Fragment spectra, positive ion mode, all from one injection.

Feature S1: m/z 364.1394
107.0492 31 = C7H7O+
119.0493 13 = C8H7O+
123.0442 19 = C7H7O2+
135.0680 15 = C8H9NO+•
136.0758 62 = C8H10NO+
141.0184 32 = C6H5O4+
147.0443 17 = C9H7O2+
155.0705 23 = C8H11O3+
165.0548 100 = C9H9O3+
182.0814 73 = C9H12NO3+
212.0919 7 = C10H14NO4+
228.1386 22 = C15H18NO+
254.1181 20 = C16H16NO2+
256.1335 71 = C16H18NO2+
257.1366 9
272.1286 28 = C16H18NO3+ loss of C2H4O4
274.1441 10 = C16H20NO3+ loss of C2H2O4
290.1392 8 = C16H20NO4+ loss of C2H2O3
300.1234 69 = C17H18NO4+ loss of CH2O2 + H2O
301.1271 9
318.1339 46 = C17H20NO5+ loss of CH2O2
319.1375 8
Call: Composition C18H22NO7+; not identified further. Likely class: Carboxylic acids and derivatives. RT 4.4 min.

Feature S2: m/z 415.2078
115.0391 12 = C5H7O3+
116.0706 10 = C5H10NO2+
182.1178 29 = C10H16NO2+
187.0603 63 = C8H11O5+
210.1125 7 = C11H16NO3+
211.1442 12 = C11H19N2O2+
212.0919 12 = C10H14NO4+
229.1548 7 = C11H21N2O3+
238.1077 11 = C12H16NO4+
252.1234 15 = C13H18NO4+
256.1182 100 = C12H18NO5+
256.1545 9 = C13H22NO4+
257.1217 6
267.1709 6 = C14H23N2O3+
270.1336 8 = C13H20NO5+
284.1135 50 = C13H18NO6+
285.1168 5
295.2016 5 = C16H27N2O3+
298.1288 10 = C14H20NO6+
325.1761 93 = C16H25N2O5+ loss of C3H6O3
326.1799 9
369.2028 15 = C18H29N2O6+ loss of CH2O2
Call: Ion C19H31N2O8+, likely [M+H]+ of C19H30N2O8; structure open. Likely class: Carboxylic acids and derivatives. RT 3.6 min.

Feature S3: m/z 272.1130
113.0234 9 = C5H5O3+
132.1020 7 = C6H14NO2+
158.0450 17 = C6H8NO4+
162.0915 4 = C10H12NO+
164.1072 4 = C10H14NO+
180.1021 24 = C10H14NO2+ loss of C2H4O4
182.1178 6 = C10H16NO2+ loss of C2H2O4
208.0970 23 = C11H14NO3+ loss of CH2O2 + H2O
226.1077 100 = C11H16NO4+ loss of CH2O2
227.1112 6
272.1133 5 = C12H18NO6+ (precursor)
Call: Ion C12H18NO6+, likely [M+H]+ of C12H17NO6; structure open. Likely class: Carboxylic acids and derivatives. RT 4.1 min.

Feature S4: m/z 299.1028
180.0685 10 = C12H8N2+•
207.0919 8 = C14H11N2+ loss of C2H4O4
226.0740 95 = C13H10N2O2+•
227.0776 6
235.0869 25 = C15H11N2O+ loss of CH2O2 + H2O
253.0975 53 = C15H13N2O2+ loss of CH2O2
271.1080 9 = C15H15N2O3+ loss of CO
281.0923 39 = C16H13N2O3+ loss of H2O
299.1030 100 = C16H15N2O4+ (precursor)
Call: Ion C16H15N2O4+, likely [M+H]+ of C16H14N2O4; structure open. Likely class: Harmala alkaloids. RT 4.2 min.
Ranked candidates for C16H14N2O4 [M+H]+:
- CC(Cc1nc(C(=O)O)cc2c1[nH]c1ccccc12)C(=O)O (in silico) (0.15)
- O=C(O)CCCc1nc(C(=O)O)cc2c1[nH]c1ccccc12 (in silico) (0.03)
- other (0.82)

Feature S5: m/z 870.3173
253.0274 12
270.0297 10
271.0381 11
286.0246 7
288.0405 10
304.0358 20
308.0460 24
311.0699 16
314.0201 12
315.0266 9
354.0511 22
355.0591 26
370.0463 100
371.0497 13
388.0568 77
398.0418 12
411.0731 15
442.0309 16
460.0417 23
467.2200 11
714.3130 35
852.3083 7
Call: Unknown. RT 6.2 min.

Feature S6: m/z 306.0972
103.0543 6 = C8H7+
113.0234 23 = C5H5O3+
119.0731 8
120.0809 59 = C8H10N+
131.0493 10 = C9H7O+
166.0864 36 = C9H12NO2+
168.0293 8 = C7H6NO4+
170.0966 17 = C12H12N+
186.0915 6 = C12H12NO+
196.0758 44 = C13H10NO+
198.0914 49 = C13H12NO+
214.0864 100 = C13H12NO2+ loss of C2H4O4
215.0899 6
216.1021 8 = C13H14NO2+ loss of C2H2O4
232.0971 31 = C13H14NO3+ loss of C2H2O3
242.0814 50 = C14H12NO3+ loss of CH2O2 + H2O
260.0920 83 = C14H14NO4+ loss of CH2O2
261.0953 6
306.0975 8 = C15H16NO6+ (precursor)
Call: Composition C15H16NO6+; not identified further. Likely class: Carboxylic acids and derivatives. RT 4.3 min.

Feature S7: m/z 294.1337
115.0391 13 = C5H7O3+
120.0809 100 = C8H10N+
121.0649 8 = C8H9O+
121.0842 4
131.0493 6 = C9H7O+
163.0755 7 = C10H11O2+
180.1021 40 = C10H14NO2+
216.1022 93 = C13H14NO2+ loss of C2H6O3
217.1057 7
234.1128 10 = C13H16NO3+ loss of C2H4O2
244.0971 25 = C14H14NO3+ loss of CH6O2
266.1026 30 = C13H16NO5+ loss of C2H4
276.1234 13 = C15H18NO4+ loss of H2O
Call: Ion C15H20NO5+, likely [M+H]+ of C15H19NO5; structure open. Likely class: Carboxylic acids and derivatives. RT 3.8 min.
Ranked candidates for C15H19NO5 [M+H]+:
- COC(=O)C(Cc1ccccc1)NC(=O)CC(C)C(=O)O (0.06)
- COC(=O)C(Cc1ccccc1)NC(=O)CCCC(=O)O (0.05)
- COC(=O)C(Cc1ccccc1)NC(=O)C(C)CC(=O)O (0.05)
- other (0.84)

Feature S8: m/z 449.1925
115.0391 15 = C5H7O3+
116.0708 5 = C5H10NO2+
120.0809 12 = C8H10N+
138.0913 7 = C8H12NO+
166.0864 8 = C9H12NO2+
184.0970 7 = C9H14NO3+
187.0603 86 = C8H11O5+
212.0918 10 = C10H14NO4+
216.1020 4 = C13H14NO2+
231.1234 8 = C11H19O5+
238.1076 4 = C12H16NO4+
256.1183 100 = C12H18NO5+
257.1216 8
263.1393 6 = C14H19N2O3+
284.1133 40 = C13H18NO6+
286.1074 5 = C16H16NO4+
359.1606 96 = C19H23N2O5+ loss of C3H6O3
360.1641 14
403.1857 4 = C21H27N2O6+ loss of CH2O2
Call: Ion C22H29N2O8+, likely [M+H]+ of C22H28N2O8; structure open. Likely class: Carboxylic acids and derivatives. RT 3.9 min.

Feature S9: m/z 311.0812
108.0444 7 = C6H6NO+
156.0115 35 = C6H6NO2S+ (*S(=O)(=O)c1ccc(N)cc1)
156.0769 33 = C6H10N3O2+ (*Nc1cc(OC)nc(OC)n1)
218.0232 9 = C6H8N3O4S+ (*S(=O)(=O)Nc1cc(OC)nc(OC)n1)
245.1035 15 = C12H13N4O2+ loss of H2O2S
311.0811 100 = C12H15N4O4S+ (precursor)
Call: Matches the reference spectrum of Sulfadimethoxine. Formula C12H14N4O4S, ion [M+H]+, structure COc1cc(NS(=O)(=O)c2ccc(N)cc2)nc(OC)n1. A positional isomer or stereoisomer could give the same spectrum. Belongs to Benzene and substituted derivatives. RT 3.8 min.

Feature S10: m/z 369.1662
116.0707 100 = C5H10NO2+
158.0450 6 = C6H8NO4+
164.1073 11 = C10H14NO+
166.0863 4 = C9H12NO2+
166.1229 16 = C10H16NO+
180.1021 7 = C10H14NO2+
182.1178 13 = C10H16NO2+
208.0970 7 = C11H14NO3+
210.0763 20 = C10H12NO4+
226.1077 66 = C11H16NO4+
227.1111 5
307.1659 5 = C16H23N2O4+ loss of CH2O3
323.1607 8 = C16H23N2O5+ loss of CH2O2
325.1765 7 = C16H25N2O5+ loss of CO2
Call: Ion C17H25N2O7+, likely [M+H]+ of C17H24N2O7; structure open. Likely class: Carboxylic acids and derivatives. RT 4.0 min.

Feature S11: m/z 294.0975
115.0391 5 = C5H7O3+
120.0809 44 = C8H10N+
180.1021 15 = C10H14NO2+
216.1022 37 = C13H14NO2+ loss of CH2O4
244.0972 10
248.0918 5 = C13H14NO4+ loss of CH2O2
266.1026 100 = C13H16NO5+ loss of CO
267.1056 4
276.1235 5
294.0975 94 = C14H16NO6+ (precursor)
Call: Ion C14H16NO6+, likely [M+H]+ of C14H15NO6; structure open. RT 3.8 min.

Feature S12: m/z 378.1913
103.0390 14 = C4H7O3+
116.0706 5 = C5H10NO2+
120.0809 65 = C8H10N+
123.0804 5 = C8H11O+
157.0860 4 = C8H13O3+
222.1128 8 = C12H16NO3+
231.1233 13 = C11H19O5+
234.1127 5 = C13H16NO3+
258.1123 6 = C15H16NO3+
258.1493 100 = C16H20NO2+
259.1525 11
286.1442 19 = C17H20NO3+ loss of C3H8O3
360.1810 5 = C20H26NO5+ loss of H2O
378.1913 37 = C20H28NO6+ (precursor)
Call: Composition C20H28NO6+; not identified further. Likely class: Carboxylic acids and derivatives. RT 4.2 min.

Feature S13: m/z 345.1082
130.0653 100 = C9H8N+
131.0686 4
146.0602 21 = C9H8NO+
182.0967 4 = C13H12N+
188.0708 75 = C11H10NO2+
189.0741 5
210.0916 5 = C14H12NO+
212.0708 10 = C13H10NO2+
213.0660 4 = C12H9N2O2+
224.1650 7
226.0868 6 = C14H12NO2+
228.1021 25 = C14H14NO2+
272.0920 34 = C15H14NO4+ loss of C2H3NO2
299.1029 15 = C16H15N2O4+ loss of CH2O2
328.0820 12 = C17H14NO6+ loss of NH3
Call: Ion C17H17N2O6+, likely [M+H]+ of C17H16N2O6; structure open. RT 4.3 min.

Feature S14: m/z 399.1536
188.0683 15 = C9H11NNaO2+
252.0844 7 = C10H15NNaO5+
285.1212 100 = C14H18N2NaO3+
286.1247 9
399.1536 18 = C19H24N2NaO6+ (precursor)
Call: Ion C19H24N2NaO6+, likely [M+Na]+ of C19H24N2O6; structure open. RT 3.6 min.

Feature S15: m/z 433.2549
115.0391 5 = C5H7O3+
132.1020 5 = C6H14NO2+
182.1177 27 = C10H16NO2+
189.0759 100 = C8H13O5+
190.0793 5
256.1546 58 = C13H22NO4+
257.1581 5
274.1651 10 = C13H24NO5+
295.2019 5 = C16H27N2O3+
302.1602 9 = C14H24NO6+
341.2075 6 = C17H29N2O5+ loss of C3H8O3
Call: Ion C20H37N2O8+, likely [M+H]+ of C20H36N2O8; structure open. Likely class: Carboxylic acids and derivatives. RT 3.6 min.

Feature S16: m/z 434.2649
120.0809 54 = C8H10N+
128.1071 10 = C7H14NO+
162.0915 100 = C10H12NO+
163.0946 5
229.1703 13 = C15H21N2+
245.1866 10 = C12H25N2O3+
247.1804 4 = C15H23N2O+
257.1653 14 = C16H21N2O+
275.1757 94 = C16H23N2O2+
276.1794 9
285.1603 5 = C17H21N2O2+
287.1966 5 = C14H27N2O4+
303.1705 10 = C17H23N2O3+
391.2214 5
Call: Ion C23H36N3O5+, likely [M+H]+ of C23H35N3O5; structure open. RT 4.9 min.

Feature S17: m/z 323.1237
113.0233 5 = C5H5O3+
120.0808 14 = C8H10N+
166.0864 17 = C9H12NO2+
170.0965 5 = C12H12N+
196.0758 12 = C13H10NO+
198.0914 24 = C13H12NO+
214.0863 30 = C13H12NO2+
232.0970 14 = C13H14NO3+ loss of C2H5NO3
242.0813 41 = C14H12NO3+ loss of CH7NO3
243.0848 4
260.0919 100 = C14H14NO4+ loss of CH5NO2
261.0954 10
306.0974 63 = C15H16NO6+ loss of NH3
307.1008 7
Call: Composition C15H19N2O6+; not identified further. Likely class: Carboxylic acids and derivatives. RT 4.3 min.

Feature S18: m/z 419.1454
112.0758 41 = C6H10NO+
113.0790 5
120.0810 8 = C8H10N+
130.0653 5 = C9H8N+
132.0656 100 = C5H10NO3+
170.0966 7 = C12H12N+
182.1177 8 = C10H16NO2+
189.0759 16 = C8H13O5+
198.0915 52 = C13H12NO+
213.1389 10 = C14H17N2+
214.0864 20 = C13H12NO2+
216.1021 9 = C13H14NO2+
224.1646 7
231.1230 19
232.0969 8 = C13H14NO3+
242.0815 6 = C14H12NO3+
256.1547 8
259.1443 10 = C15H19N2O2+
260.0919 32 = C14H14NO4+
269.1286 4 = C16H17N2O2+
271.1293 5 = C12H19N2O5+
373.1393 5 = C19H21N2O6+ loss of CH2O2
Call: Formula C20H22N2O8 ([M+H]+), rings plus double bonds: 11. No structure assigned. RT 3.6 min.

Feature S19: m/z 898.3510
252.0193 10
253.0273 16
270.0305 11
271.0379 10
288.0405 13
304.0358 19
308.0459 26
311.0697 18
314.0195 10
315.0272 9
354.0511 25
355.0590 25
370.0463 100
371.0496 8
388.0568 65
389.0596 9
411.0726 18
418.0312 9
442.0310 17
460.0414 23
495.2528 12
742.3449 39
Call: Unassigned. RT 6.9 min.

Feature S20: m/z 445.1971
120.0809 5 = C8H10N+
139.0754 5 = C8H11O2+
208.1334 100 = C12H18NO2+
209.1367 9
242.1178 7 = C15H16NO2+
252.1233 89 = C13H18NO4+
253.1268 6
286.1078 6 = C16H16NO4+
355.2018 10 = C21H27N2O3+ loss of C2H2O4
399.1926 4 = C22H27N2O5+ loss of CH2O2
401.2076 69 = C22H29N2O5+ loss of CO2
402.2111 11
Call: Ion C23H29N2O7+, likely [M+H]+ of C23H28N2O7; structure open. Likely class: Carboxylic acids and derivatives. RT 4.6 min.

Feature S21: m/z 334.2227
101.0599 31 = C5H9O2+
109.0649 10 = C7H9O+
111.0806 19 = C7H11O+
113.0598 100 = C6H9O2+
115.0754 18 = C6H11O2+
123.0805 18 = C8H11O+
125.0598 8 = C7H9O2+
130.0653 69
131.0698 8
139.0755 13 = C8H11O2+
142.0322 13
155.1071 8 = C9H15O2+
164.9204 9
169.0861 10 = C9H13O3+
170.0273 7
171.1019 8 = C9H15O3+
179.1067 9 = C11H15O2+
288.1227 7
289.1000 10
293.1362 8
316.1184 16
334.2223 7 = C16H32NO6+ (precursor)
Call: Composition C16H32NO6+; not identified further. RT 4.1 min.

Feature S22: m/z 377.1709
115.0390 5 = C5H7O3+
116.0707 4 = C5H10NO2+
120.0809 22 = C8H10N+
138.0914 7 = C8H12NO+
166.0864 15 = C9H12NO2+
184.0970 99 = C9H14NO3+
185.1004 6
211.1079 12 = C10H15N2O3+
212.0919 100 = C10H14NO4+
213.0952 7
359.1604 59 = C19H23N2O5+ loss of H2O
360.1638 9
Call: Ion C19H25N2O6+, likely [M+H]+ of C19H24N2O6; structure open. Likely class: Carboxylic acids and derivatives. RT 3.6 min.
Ranked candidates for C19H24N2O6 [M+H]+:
- O=C(O)CCCC(=O)N1CCCC1C(=O)NC(Cc1ccccc1)C(=O)O (in silico) (0.16)
- other (0.84)

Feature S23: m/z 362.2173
103.0391 18 = C4H7O3+
111.0805 5 = C7H11O+
130.0652 51 = C9H8N+
156.1021 38 = C8H14NO2+
157.0861 7 = C8H13O3+
188.0707 58 = C11H10NO2+
188.1280 6 = C9H18NO3+
189.0739 5
224.1647 100 = C13H22NO2+
225.1684 8
228.1021 22
231.1230 40 = C11H19O5+
242.1749 13 = C13H24NO3+
270.1700 6 = C14H24NO4+ loss of C3H8O3
272.0919 26
299.1024 11
301.1180 5
326.1964 11 = C17H28NO5+ loss of 2 H2O
328.0819 9
344.2072 70 = C17H30NO6+ loss of H2O
345.1081 6
345.2110 7
Call: Ion C17H32NO7+, likely [M+H]+ of C17H31NO7; structure open. Likely class: Carboxylic acids and derivatives. RT 4.3 min.

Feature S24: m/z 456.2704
184.0970 12 = C9H14NO3+
212.0919 100 = C10H14NO4+
213.0955 7
325.1761 18 = C16H25N2O5+
Call: Ion C22H38N3O7+, likely [M+H]+ of C22H37N3O7; structure open. RT 4.0 min.

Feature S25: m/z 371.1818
116.0707 5 = C5H10NO2+
118.0863 17 = C5H12NO2+
158.0450 7 = C6H8NO4+
164.1071 6 = C10H14NO+
168.1021 9 = C9H14NO2+
180.1020 10 = C10H14NO2+
182.1177 21 = C10H16NO2+
196.0970 10 = C10H14NO3+
208.0970 8 = C11H14NO3+
211.0792 5
212.0920 5 = C10H14NO4+
226.1076 100 = C11H16NO4+
227.1109 9
235.1809 4 = C14H23N2O+
281.1870 4 = C15H25N2O3+ loss of C2H2O4
307.1658 4 = C16H23N2O4+ loss of CH2O2 + H2O
325.1764 18 = C16H25N2O5+ loss of CH2O2
Call: Ion C17H27N2O7+, likely [M+H]+ of C17H26N2O7; structure open. Likely class: Carboxylic acids and derivatives. RT 3.9 min.

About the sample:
Organism: Pseudomonas sp. GM74
Acquired on: Q Exactive
Sample metadata: medium: R2A; strain: Pseudomonas sp. GM74; material: culture supernatant; method: C18 reverse phase, positive mode, Q Exactive; extract: methanol-water (1:1)
Project: Populus trees 153 microbial isolates
Keywords: Populus tree, Plant-microbiome
Repository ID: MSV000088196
